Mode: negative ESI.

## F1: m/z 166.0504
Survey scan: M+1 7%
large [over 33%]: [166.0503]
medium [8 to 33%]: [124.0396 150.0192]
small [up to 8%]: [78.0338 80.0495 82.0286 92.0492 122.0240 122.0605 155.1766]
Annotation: Likely formula C8H9NO3 ([M-H]-, ion C8H8NO3-). Retention time: 25 s. CE 57.

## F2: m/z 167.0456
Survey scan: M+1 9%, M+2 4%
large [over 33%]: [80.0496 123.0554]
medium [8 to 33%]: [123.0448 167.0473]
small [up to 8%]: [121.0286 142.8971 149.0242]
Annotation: Likely formula C7H8N2O3 ([M-H]-, ion C7H7N2O3-). Retention time: 33 s. CE 57.

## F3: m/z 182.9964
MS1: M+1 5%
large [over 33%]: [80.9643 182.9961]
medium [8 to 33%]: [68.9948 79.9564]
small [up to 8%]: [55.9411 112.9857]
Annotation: Likely formula C4H8O6S ([M-H]-, ion C4H7O6S-). Retention time: 91 s. CE 57.
Chance of each structure for C4H8O6S [M-H]-: 2-hydroxy-4-sulfobutanoic acid, O=C(O)C(O)CCS(=O)(=O)O: 0.17; something else: 0.83

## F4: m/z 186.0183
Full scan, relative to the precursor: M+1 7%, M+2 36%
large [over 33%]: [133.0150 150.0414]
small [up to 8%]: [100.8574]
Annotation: The ion is C5H5ClN5O-. Retention time: 133 s. CE 57.
Chance of each structure for C5H6ClN5O [M-H]-: 6-amino-8-chloro-1,7,8,9-tetrahydropurin-2-one, Nc1[nH]c(=O)nc2c1NC(Cl)N2: 0.14; something else: 0.86

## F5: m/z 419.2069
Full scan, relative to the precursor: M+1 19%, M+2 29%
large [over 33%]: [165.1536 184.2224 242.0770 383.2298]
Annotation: Likely formula C18H32N4O5 ([M+Cl]-, ion C18H32ClN4O5-). This ion alone may not settle the call. Retention time: 137 s. CE 57.

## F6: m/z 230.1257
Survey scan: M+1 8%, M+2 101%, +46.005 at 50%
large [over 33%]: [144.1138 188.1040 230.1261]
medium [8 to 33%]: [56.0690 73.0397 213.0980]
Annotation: The ion is C8H16N5O3-. Class: Carboxylic acids and derivatives. Retention time: 181 s. CE 57.

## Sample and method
Mass spectrometer: Thermo Q Exactive HF hybrid Orbitrap
Preparation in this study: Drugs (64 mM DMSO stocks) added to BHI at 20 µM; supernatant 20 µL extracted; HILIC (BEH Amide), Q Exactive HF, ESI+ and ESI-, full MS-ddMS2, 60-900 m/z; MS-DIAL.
Material: bacterial growth medium
Medium: Brain Heart Infusion
Treatment: vehicle (DMSO)
Run type: medium control
Dose: 20 µM
Data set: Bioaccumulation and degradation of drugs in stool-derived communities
